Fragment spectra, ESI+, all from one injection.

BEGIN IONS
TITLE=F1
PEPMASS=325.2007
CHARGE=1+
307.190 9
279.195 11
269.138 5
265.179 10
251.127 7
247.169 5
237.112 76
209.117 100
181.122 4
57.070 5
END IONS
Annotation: Ion formula C18H29O5+; adduct and structure open. Observed at 989 s.
Fragment ions: 57.070 C4H9+; 181.122 C11H17O2+; 209.117 C12H17O3+; 237.112 C13H17O4+ (loss of C5H12O); 247.169 C16H23O2+ (loss of C2H6O3); 251.127 C14H19O4+ (loss of C4H10O); 265.179 C16H25O3+ (loss of C2H4O2); 269.138 C14H21O5+ (loss of C4H8); 279.195 C17H27O3+ (loss of CH2O2); 307.190 C18H27O4+ (loss of H2O)

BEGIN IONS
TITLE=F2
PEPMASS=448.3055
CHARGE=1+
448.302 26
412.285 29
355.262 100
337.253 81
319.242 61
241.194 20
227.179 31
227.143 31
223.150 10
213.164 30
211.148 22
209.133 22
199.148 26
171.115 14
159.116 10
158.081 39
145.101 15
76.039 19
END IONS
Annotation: Ion formula C26H42NO5+; adduct and structure open. Observed at 853 s.
Fragment ions: 76.039 C2H6NO2+; 145.101 C11H13+; 158.081 C7H12NO3+; 159.116 C12H15+; 199.148 C15H19+; 209.133 C16H17+; 211.148 C16H19+; 213.164 C16H21+; 227.143 C16H19O+; 227.179 C17H23+; 241.194 C18H25+; 319.242 C24H31+; 337.253 C24H33O+; 355.262 C24H35O2+ (loss of C2H7NO3); 412.285 C26H38NO3+ (loss of 2 H2O); 448.302 precursor

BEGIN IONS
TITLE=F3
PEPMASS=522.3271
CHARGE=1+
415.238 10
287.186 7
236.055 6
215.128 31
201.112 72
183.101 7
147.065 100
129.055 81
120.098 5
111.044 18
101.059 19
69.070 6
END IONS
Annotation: Ion C25H48NO10+, likely [M+NH4]+ of C25H44O10; structure open. Observed at 890 s.
Fragment ions: 69.070 C5H9+; 101.059 C5H9O2+; 111.044 C6H7O2+; 129.055 C6H9O3+; 147.065 C6H11O4+; 183.101 C10H15O3+; 201.112 C10H17O4+; 215.128 C11H19O4+; 236.055 C11H10NO5+; 287.186 C15H27O5+

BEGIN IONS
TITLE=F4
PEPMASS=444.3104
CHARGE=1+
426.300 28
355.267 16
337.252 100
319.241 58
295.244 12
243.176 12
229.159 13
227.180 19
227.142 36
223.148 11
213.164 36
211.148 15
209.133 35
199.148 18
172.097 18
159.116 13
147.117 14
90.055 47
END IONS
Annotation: Ion formula C27H42NO4+; adduct and structure open. Observed at 843 s.
Fragment ions: 90.055 C3H8NO2+; 147.117 C11H15+; 159.116 C12H15+; 172.097 C8H14NO3+; 199.148 C15H19+; 209.133 C16H17+; 211.148 C16H19+; 213.164 C16H21+; 223.148 C17H19+; 227.180 C17H23+; 229.159 C16H21O+; 319.241 C24H31+; 337.252 C24H33O+; 426.300 C27H40NO3+ (loss of H2O)

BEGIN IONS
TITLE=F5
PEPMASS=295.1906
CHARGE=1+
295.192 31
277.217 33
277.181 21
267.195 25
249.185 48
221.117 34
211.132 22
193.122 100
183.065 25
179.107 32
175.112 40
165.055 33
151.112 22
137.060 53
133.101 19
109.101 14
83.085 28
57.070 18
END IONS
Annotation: Ion formula C17H27O4+; adduct and structure open. Observed at 860 s.
Fragment ions: 57.070 C4H9+; 83.085 C6H11+; 109.101 C8H13+; 133.101 C10H13+; 137.060 C8H9O2+; 151.112 C10H15O+; 165.055 C9H9O3+; 175.112 C12H15O+; 179.107 C11H15O2+; 183.065 C9H11O4+; 193.122 C12H17O2+; 211.132 C12H19O3+ (loss of C5H8O); 221.117 C13H17O3+ (loss of C4H10O); 249.185 C16H25O2+ (loss of CH2O2); 267.195 C16H27O3+ (loss of CO); 295.192 precursor

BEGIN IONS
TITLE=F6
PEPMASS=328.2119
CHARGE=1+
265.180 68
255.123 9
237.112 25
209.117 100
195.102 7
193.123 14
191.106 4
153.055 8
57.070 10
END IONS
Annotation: Ion C17H30NO5+, likely [M+NH4]+ of C17H26O5; structure open. Observed at 838 s.
Fragment ions: 57.070 C4H9+; 153.055 C8H9O3+; 193.123 C12H17O2+; 195.102 C11H15O3+; 209.117 C12H17O3+; 255.123 C13H19O5+ (loss of C4H11N); 265.180 C16H25O3+ (loss of CH5NO2)

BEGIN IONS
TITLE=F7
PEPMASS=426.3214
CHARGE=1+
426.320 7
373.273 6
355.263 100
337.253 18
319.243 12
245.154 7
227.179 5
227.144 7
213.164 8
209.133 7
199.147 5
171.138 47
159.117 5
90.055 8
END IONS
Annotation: Ion formula C24H44NO5+; adduct and structure open. Observed at 876 s.
Fragment ions: 159.117 C12H15+; 171.138 C10H19O2+; 199.147 C15H19+; 209.133 C16H17+; 213.164 C16H21+; 227.144 C16H19O+; 227.179 C17H23+; 337.253 C24H33O+ (loss of H11NO4); 355.263 C24H35O2+ (loss of H9NO3); 373.273 C24H37O3+ (loss of 2 H2O + NH3); 426.320 precursor

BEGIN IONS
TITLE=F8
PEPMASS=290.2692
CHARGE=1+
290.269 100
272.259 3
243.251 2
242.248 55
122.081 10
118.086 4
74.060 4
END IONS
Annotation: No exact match. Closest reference: a known compound, CCCCCCCCCCCCCNC(CO)C(=O)O ([M+H]+ 288.2533), shifted by +2.0157 (+H2). That gives C16H35NO3 ([M+H]+). The scaffold is a hypothesis. Observed at 758 s.
Fragment ions: 74.060 C3H8NO+; 242.248 C15H32NO+ (loss of CH4O2); 272.259 C16H34NO2+ (loss of H2O); 290.269 precursor

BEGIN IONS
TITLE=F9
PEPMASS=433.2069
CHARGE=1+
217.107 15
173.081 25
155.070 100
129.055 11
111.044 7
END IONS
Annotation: Ion formula C20H33O10+; adduct and structure open. Class: Carboxylic acids and derivatives. Observed at 712 s.
Fragment ions: 111.044 C6H7O2+; 129.055 C6H9O3+; 155.070 C8H11O3+; 173.081 C8H13O4+; 217.107 C10H17O5+

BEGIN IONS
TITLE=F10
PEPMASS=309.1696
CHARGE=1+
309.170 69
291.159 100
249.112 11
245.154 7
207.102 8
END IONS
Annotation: Level 3: related to the [M+H]+ ion of Hydroxy-spiciferinone, CCC1(C)C(=O)C=C2C(C)=C(C)OCC2(O)C1=O, with +C3H6O (+58.0419 Da). Formula C17H24O5, [M+H]+. The link is tentative. Observed at 886 s.
Fragment ions: 207.102 C12H15O3+; 245.154 C16H21O2+ (loss of CH2O2 + H2O); 249.112 C14H17O4+ (loss of C3H8O); 291.159 C17H23O4+ (loss of H2O); 309.170 precursor

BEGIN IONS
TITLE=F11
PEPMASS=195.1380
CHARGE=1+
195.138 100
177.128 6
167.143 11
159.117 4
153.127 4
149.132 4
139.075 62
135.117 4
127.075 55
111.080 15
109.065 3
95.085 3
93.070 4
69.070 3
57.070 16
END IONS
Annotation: Ion formula C12H19O2+; adduct and structure open. Observed at 828 s.
Fragment ions: 57.070 C4H9+; 69.070 C5H9+; 93.070 C7H9+; 95.085 C7H11+; 109.065 C7H9O+ (loss of C5H10O); 111.080 C7H11O+ (loss of C5H8O); 127.075 C7H11O2+ (loss of C5H8); 135.117 C10H15+ (loss of C2H4O2); 139.075 C8H11O2+ (loss of C4H8); 149.132 C11H17+ (loss of CH2O2); 153.127 C10H17O+ (loss of C2H2O); 159.117 C12H15+ (loss of 2 H2O); 167.143 C11H19O+ (loss of CO); 177.128 C12H17O+ (loss of H2O); 195.138 precursor

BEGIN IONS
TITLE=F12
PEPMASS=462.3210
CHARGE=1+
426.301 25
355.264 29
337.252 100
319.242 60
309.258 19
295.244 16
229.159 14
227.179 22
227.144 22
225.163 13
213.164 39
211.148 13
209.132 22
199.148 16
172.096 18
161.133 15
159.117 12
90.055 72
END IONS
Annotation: Ion formula C27H44NO5+; adduct and structure open. Observed at 845 s.
Fragment ions: 90.055 C3H8NO2+; 159.117 C12H15+; 161.133 C12H17+; 172.096 C8H14NO3+; 199.148 C15H19+; 209.132 C16H17+; 211.148 C16H19+; 213.164 C16H21+; 225.163 C17H21+; 227.144 C16H19O+; 227.179 C17H23+; 229.159 C16H21O+; 309.258 C23H33+; 319.242 C24H31+; 337.252 C24H33O+; 355.264 C24H35O2+; 426.301 C27H40NO3+ (loss of 2 H2O)

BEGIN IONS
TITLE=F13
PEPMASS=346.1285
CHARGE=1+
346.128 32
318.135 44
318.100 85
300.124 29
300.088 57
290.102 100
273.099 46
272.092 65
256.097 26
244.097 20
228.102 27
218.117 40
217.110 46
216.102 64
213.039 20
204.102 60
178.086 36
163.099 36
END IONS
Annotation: Ion formula C18H20NO6+; adduct and structure open. Observed at 934 s.
Fragment ions: 163.099 C10H13NO+•; 178.086 C10H12NO2+; 204.102 C12H14NO2+; 213.039 C9H9O6+; 216.102 C13H14NO2+; 217.110 C13H15NO2+•; 218.117 C13H16NO2+; 228.102 C14H14NO2+; 244.097 C14H14NO3+; 256.097 C15H14NO3+ (loss of C3H6O3); 272.092 C15H14NO4+ (loss of C3H6O2); 273.099 C15H15NO4+•; 290.102 C15H16NO5+ (loss of C3H4O); 346.128 precursor

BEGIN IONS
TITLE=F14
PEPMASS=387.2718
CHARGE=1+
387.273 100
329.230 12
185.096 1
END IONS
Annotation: Ion C19H40NaO6+, likely [M+Na]+ of C19H40O6; structure open. Another ion of the same compound would help confirm this. Observed at 984 s.
Fragment ions: 329.230 C16H34NaO5+ (loss of C3H6O); 387.273 precursor

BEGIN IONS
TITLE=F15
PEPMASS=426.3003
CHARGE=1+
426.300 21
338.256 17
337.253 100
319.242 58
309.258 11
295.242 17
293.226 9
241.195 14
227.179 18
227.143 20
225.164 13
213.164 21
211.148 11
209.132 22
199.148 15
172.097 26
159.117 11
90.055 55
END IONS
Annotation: Ion formula C27H40NO3+; adduct and structure open. Observed at 961 s.
Fragment ions: 90.055 C3H8NO2+; 159.117 C12H15+; 172.097 C8H14NO3+; 199.148 C15H19+; 209.132 C16H17+; 211.148 C16H19+; 213.164 C16H21+; 225.164 C17H21+; 227.143 C16H19O+; 227.179 C17H23+; 241.195 C18H25+; 293.226 C22H29+; 295.242 C22H31+; 309.258 C23H33+; 319.242 C24H31+; 337.253 C24H33O+ (loss of C3H7NO2); 426.300 precursor

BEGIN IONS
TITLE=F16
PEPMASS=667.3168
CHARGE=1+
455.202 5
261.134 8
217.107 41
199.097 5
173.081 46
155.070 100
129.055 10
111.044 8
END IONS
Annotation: Ion C30H51O16+, likely [M+H]+ of C30H50O16; structure open. Class: Carboxylic acids and derivatives. Observed at 743 s.
Fragment ions: 111.044 C6H7O2+; 129.055 C6H9O3+; 155.070 C8H11O3+; 173.081 C8H13O4+; 199.097 C10H15O4+; 217.107 C10H17O5+

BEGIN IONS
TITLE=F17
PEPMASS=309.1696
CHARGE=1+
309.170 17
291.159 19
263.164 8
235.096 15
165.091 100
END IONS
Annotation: Ion C17H25O5+, likely [M+H]+ of C17H24O5; structure open. Observed at 970 s.
Fragment ions: 165.091 C10H13O2+; 235.096 C13H15O4+ (loss of C4H10O); 263.164 C16H23O3+ (loss of CH2O2); 291.159 C17H23O4+ (loss of H2O); 309.170 precursor

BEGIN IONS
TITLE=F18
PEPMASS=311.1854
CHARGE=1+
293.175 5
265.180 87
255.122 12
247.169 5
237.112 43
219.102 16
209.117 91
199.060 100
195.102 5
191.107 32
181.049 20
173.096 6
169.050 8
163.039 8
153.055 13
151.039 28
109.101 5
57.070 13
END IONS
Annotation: Tentative composition C17H27O5+. Observed at 993 s.
Fragment ions: 57.070 C4H9+; 109.101 C8H13+; 151.039 C8H7O3+; 153.055 C8H9O3+; 163.039 C9H7O3+; 169.050 C8H9O4+; 181.049 C9H9O4+; 191.107 C12H15O2+; 195.102 C11H15O3+; 199.060 C9H11O5+; 209.117 C12H17O3+; 237.112 C13H17O4+ (loss of C4H10O); 247.169 C16H23O2+ (loss of CH2O2 + H2O); 255.122 C13H19O5+ (loss of C4H8); 265.180 C16H25O3+ (loss of CH2O2); 293.175 C17H25O4+ (loss of H2O)

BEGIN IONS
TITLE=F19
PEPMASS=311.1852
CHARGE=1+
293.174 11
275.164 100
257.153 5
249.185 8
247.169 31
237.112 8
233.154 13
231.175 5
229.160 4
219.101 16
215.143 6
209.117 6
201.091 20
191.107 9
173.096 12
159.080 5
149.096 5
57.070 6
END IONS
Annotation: Ion formula C17H27O5+; adduct and structure open. Observed at 855 s.
Fragment ions: 57.070 C4H9+; 149.096 C10H13O+; 159.080 C11H11O+; 191.107 C12H15O2+; 209.117 C12H17O3+; 215.143 C15H19O+ (loss of C2H8O4); 231.175 C16H23O+ (loss of CH4O4); 233.154 C15H21O2+ (loss of C2H6O3); 237.112 C13H17O4+ (loss of C4H10O); 247.169 C16H23O2+ (loss of CH2O2 + H2O); 249.185 C16H25O2+ (loss of CH2O3); 257.153 C17H21O2+ (loss of 3 H2O); 275.164 C17H23O3+ (loss of 2 H2O); 293.174 C17H25O4+ (loss of H2O)

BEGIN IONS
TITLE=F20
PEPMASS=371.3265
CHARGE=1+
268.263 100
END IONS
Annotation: Ion formula C21H43N2O3+; adduct and structure open. Observed at 967 s.
Fragment ions: 268.263 C17H34NO+

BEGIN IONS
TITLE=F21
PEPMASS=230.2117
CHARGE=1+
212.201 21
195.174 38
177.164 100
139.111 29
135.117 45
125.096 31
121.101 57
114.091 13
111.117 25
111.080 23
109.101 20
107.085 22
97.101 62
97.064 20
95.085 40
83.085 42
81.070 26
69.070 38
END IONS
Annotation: Ion C13H28NO2+, likely [M+H]+ of C13H27NO2; structure open. Observed at 729 s.
Fragment ions: 69.070 C5H9+; 81.070 C6H9+; 83.085 C6H11+; 95.085 C7H11+; 97.064 C6H9O+; 97.101 C7H13+; 107.085 C8H11+; 109.101 C8H13+; 111.080 C7H11O+; 111.117 C8H15+; 114.091 C6H12NO+; 121.101 C9H13+; 125.096 C8H13O+; 135.117 C10H15+ (loss of C3H13NO2); 177.164 C13H21+ (loss of 2 H2O + NH3); 195.174 C13H23O+ (loss of H2O + NH3); 212.201 C13H26NO+ (loss of H2O)
Structure candidates for C13H27NO2 [M+H]+, most likely first: NC(=O)CCCCCCCCCCCCO (in silico) 7%; 13-amino-tridecanoic acid, NCCCCCCCCCCCCC(=O)O 5%; 12-aminotridecanoic acid, CC(N)CCCCCCCCCCC(=O)O 5%; something else 83%

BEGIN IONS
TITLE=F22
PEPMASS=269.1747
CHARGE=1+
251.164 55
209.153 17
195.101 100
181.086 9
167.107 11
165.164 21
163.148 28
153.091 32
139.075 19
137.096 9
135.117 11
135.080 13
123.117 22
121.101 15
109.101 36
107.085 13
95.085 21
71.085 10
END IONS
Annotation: Ion formula C15H25O4+; adduct and structure open. Observed at 915 s.
Fragment ions: 71.085 C5H11+; 95.085 C7H11+; 107.085 C8H11+; 109.101 C8H13+; 121.101 C9H13+; 123.117 C9H15+; 135.080 C9H11O+; 135.117 C10H15+; 137.096 C9H13O+; 139.075 C8H11O2+; 153.091 C9H13O2+; 163.148 C12H19+; 165.164 C12H21+; 167.107 C10H15O2+; 181.086 C10H13O3+ (loss of C5H12O); 195.101 C11H15O3+ (loss of C4H10O); 209.153 C13H21O2+ (loss of C2H4O2); 251.164 C15H23O3+ (loss of H2O)

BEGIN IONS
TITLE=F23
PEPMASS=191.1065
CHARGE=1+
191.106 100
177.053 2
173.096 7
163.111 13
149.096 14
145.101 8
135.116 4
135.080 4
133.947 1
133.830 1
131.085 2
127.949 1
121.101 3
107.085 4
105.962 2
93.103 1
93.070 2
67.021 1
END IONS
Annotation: Ion formula C12H15O2+; adduct and structure open. Observed at 904 s.
Fragment ions: 93.070 C7H9+ (loss of C5H6O2); 107.085 C8H11+ (loss of C4H4O2); 121.101 C9H13+ (loss of C3H2O2); 131.085 C10H11+ (loss of C2H4O2); 135.080 C9H11O+ (loss of C3H4O); 135.116 C10H15+ (loss of C2O2); 145.101 C11H13+ (loss of CH2O2); 149.096 C10H13O+ (loss of C2H2O); 163.111 C11H15O+ (loss of CO); 173.096 C12H13O+ (loss of H2O); 191.106 precursor

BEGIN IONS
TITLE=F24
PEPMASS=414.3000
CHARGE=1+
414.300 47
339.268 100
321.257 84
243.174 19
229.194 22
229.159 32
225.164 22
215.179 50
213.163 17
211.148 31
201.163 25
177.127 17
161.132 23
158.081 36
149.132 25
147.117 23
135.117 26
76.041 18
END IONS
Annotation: Ion formula C26H40NO3+; adduct and structure open. Observed at 920 s.
Fragment ions: 135.117 C10H15+; 147.117 C11H15+; 149.132 C11H17+; 158.081 C7H12NO3+; 161.132 C12H17+; 177.127 C12H17O+; 201.163 C15H21+; 211.148 C16H19+; 213.163 C16H21+; 215.179 C16H23+; 225.164 C17H21+; 229.159 C16H21O+; 229.194 C17H25+; 243.174 C17H23O+; 321.257 C24H33+ (loss of C2H7NO3); 339.268 C24H35O+ (loss of C2H5NO2); 414.300 precursor

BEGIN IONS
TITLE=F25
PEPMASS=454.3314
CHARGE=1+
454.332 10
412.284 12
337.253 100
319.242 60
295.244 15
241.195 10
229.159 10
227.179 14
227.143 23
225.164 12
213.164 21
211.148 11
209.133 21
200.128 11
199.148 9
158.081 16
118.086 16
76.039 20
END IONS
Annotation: Ion C29H44NO3+, likely [M+H-2H2O]+ of C29H47NO5; structure open. Class: Steroids and steroid derivatives. Observed at 953 s.
Fragment ions: 76.039 C2H6NO2+; 118.086 C5H12NO2+; 158.081 C7H12NO3+; 199.148 C15H19+; 200.128 C10H18NO3+; 209.133 C16H17+; 211.148 C16H19+; 213.164 C16H21+; 225.164 C17H21+; 227.143 C16H19O+; 227.179 C17H23+; 229.159 C16H21O+; 241.195 C18H25+; 319.242 C24H31+; 337.253 C24H33O+; 412.284 C26H38NO3+ (loss of C3H6); 454.332 precursor

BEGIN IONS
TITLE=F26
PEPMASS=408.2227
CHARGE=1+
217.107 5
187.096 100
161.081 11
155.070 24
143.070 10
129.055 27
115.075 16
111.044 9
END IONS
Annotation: Ion C18H34NO9+, likely [M+NH4]+ of C18H30O9; structure open. Observed at 820 s.
Fragment ions: 111.044 C6H7O2+; 115.075 C6H11O2+; 129.055 C6H9O3+; 143.070 C7H11O3+; 155.070 C8H11O3+; 161.081 C7H13O4+; 187.096 C9H15O4+; 217.107 C10H17O5+
Structure candidates for C18H30O9 [M+NH4]+, most likely first: COC(=O)CCCCC(=O)OCCOCCOC(=O)CCCCC(=O)OC (in silico) 16%; CCCC(C(=O)OC)C(=O)OCCOCCOC(=O)C(CCC)C(=O)OC 5%; COC(=O)C(C(=O)OCCOCCOC(=O)C(C(=O)OC)C(C)C)C(C)C 5%; something else 74%

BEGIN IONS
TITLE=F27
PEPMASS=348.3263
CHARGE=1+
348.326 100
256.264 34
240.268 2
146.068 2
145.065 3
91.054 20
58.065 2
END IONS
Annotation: Ion formula C23H42NO+; adduct and structure open. Observed at 761 s.
Fragment ions: 58.065 C3H8N+; 91.054 C7H7+; 240.268 C16H34N+; 256.264 C16H34NO+ (loss of C7H8); 348.326 precursor

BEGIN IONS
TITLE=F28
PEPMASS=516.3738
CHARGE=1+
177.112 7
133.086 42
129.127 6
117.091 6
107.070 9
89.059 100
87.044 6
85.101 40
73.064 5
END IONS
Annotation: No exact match. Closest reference: Polidocanol, CCCCCCCCCCCCOCCOCCOCCOCCOCCOCCOCCOCCOCCO ([M+NH4]+ 600.4681), shifted by -84.0939 (-C6H12). So [M+NH4]+ of C24H50O10. The scaffold is a hypothesis. Observed at 816 s.
Fragment ions: 73.064 C4H9O+; 85.101 C6H13+; 87.044 C4H7O2+; 89.059 C4H9O2+; 107.070 C4H11O3+; 117.091 C6H13O2+; 129.127 C8H17O+; 133.086 C6H13O3+; 177.112 C8H17O4+

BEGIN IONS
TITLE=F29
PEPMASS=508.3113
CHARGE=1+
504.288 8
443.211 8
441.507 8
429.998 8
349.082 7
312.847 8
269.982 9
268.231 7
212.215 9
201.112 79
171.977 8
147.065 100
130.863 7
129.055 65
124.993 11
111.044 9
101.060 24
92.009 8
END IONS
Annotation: Ion C24H46NO10+, likely [M+NH4]+ of C24H42O10; structure open. Another ion of the same compound would help confirm this. Observed at 803 s.
Fragment ions: 101.060 C5H9O2+; 111.044 C6H7O2+; 129.055 C6H9O3+; 147.065 C6H11O4+; 201.112 C10H17O4+

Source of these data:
Mass spectrometer: Q Exactive
Run type: blank
Data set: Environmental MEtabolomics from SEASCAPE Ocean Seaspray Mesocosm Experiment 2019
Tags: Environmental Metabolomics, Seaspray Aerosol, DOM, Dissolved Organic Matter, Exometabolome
